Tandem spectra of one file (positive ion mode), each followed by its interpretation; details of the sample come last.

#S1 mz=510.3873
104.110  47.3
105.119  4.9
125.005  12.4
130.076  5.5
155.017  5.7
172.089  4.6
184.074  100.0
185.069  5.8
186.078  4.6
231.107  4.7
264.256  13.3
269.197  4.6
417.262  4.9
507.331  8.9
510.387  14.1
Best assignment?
Ion C26H57NO6P+, likely [M+H]+ of C26H56NO6P; structure open. tR 394 s.

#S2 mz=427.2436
109.105  4.9
127.115  1.7
149.025  1.7
149.137  2.7
167.105  37.9
168.110  6.0
169.120  2.4 (C8H18NaO2+)
171.000  2.1
184.076  4.0
189.018  29.2
301.142  24.4
302.153  7.2
311.298  2.1
315.040  2.4
315.118  55.4 (C16H20NaO5+)
316.132  7.0
427.245  100.0 (C24H36NaO5+ precursor)
Which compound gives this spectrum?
Ion C24H36NaO5+, likely [M+Na]+ of C24H36O5; structure open. tR 426 s.
Possible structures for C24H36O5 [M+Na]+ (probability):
  CCCCC(CC)COC(=O)c1ccccc1C(=O)OCC(CC)CCC(C)=O (in silico), p=8%
  2-O-octanoyl 1-O-octyl benzene-1,2-dicarboxylate, CCCCCCCCOC(=O)c1ccccc1C(=O)OC(=O)CCCCCCC, p=5%
  other, p=87%

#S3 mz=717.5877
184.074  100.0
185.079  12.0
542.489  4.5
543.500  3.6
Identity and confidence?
Lipid: SM 35:1;O2 (C40H81N2O6P, [M+H]+). Sum composition; the individual chains are not resolved. tR 445 s.

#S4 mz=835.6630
113.060  4.3 (C6H9O2+)
146.983  14.1
148.010  5.4
178.134  4.0
184.073  100.0
185.075  9.5
195.078  4.5
264.264  5.6 (C16H35NNa+)
427.243  7.7
429.242  5.9
430.254  5.6
631.557  6.1
652.528  9.8
652.600  32.0
653.602  15.0
776.514  6.7
776.548  8.9
776.594  23.4 (C44H84NNaO6P+ (loss of C3H9N))
777.566  6.0
777.613  11.5 (C45H87NaO6P+ (loss of C2H6N2))
778.540  4.0
835.668  14.9 (C47H93N2NaO6P+ precursor)
Which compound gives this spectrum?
Composition C47H93N2NaO6P+; not identified further. tR 446 s.

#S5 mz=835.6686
146.985  20.3 (C4H4O4P+)
184.075  100.0 (C12H10NO+)
226.954  5.1
264.272  4.0
430.913  4.0
612.610  3.9
652.532  10.4
652.596  31.7
653.497  4.6
653.564  14.0
653.609  13.1
654.568  10.1
655.575  3.7
666.496  7.3
725.517  3.9
774.572  4.4
776.481  6.1
776.586  33.9 (C44H84NNaO6P+ (loss of C3H9N))
777.527  4.6
777.595  11.4 (C43H83N2NaO6P+ (loss of C4H10))
778.603  5.6 (C44H86NNaO6P+ (loss of C3H7N))
833.630  3.8
Best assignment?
Composition C47H93N2NaO6P+; not identified further. Class: Sphingolipids. tR 476 s.

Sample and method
Source given for the study: animalia
Acquired on: maXis
Preparation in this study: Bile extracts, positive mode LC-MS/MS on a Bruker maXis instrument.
Material: bile
Method: positive mode LC-MS/MS, maXis
Project: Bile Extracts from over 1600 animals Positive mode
Tags: Bile Acids, Animals, Bile Salts
Accession: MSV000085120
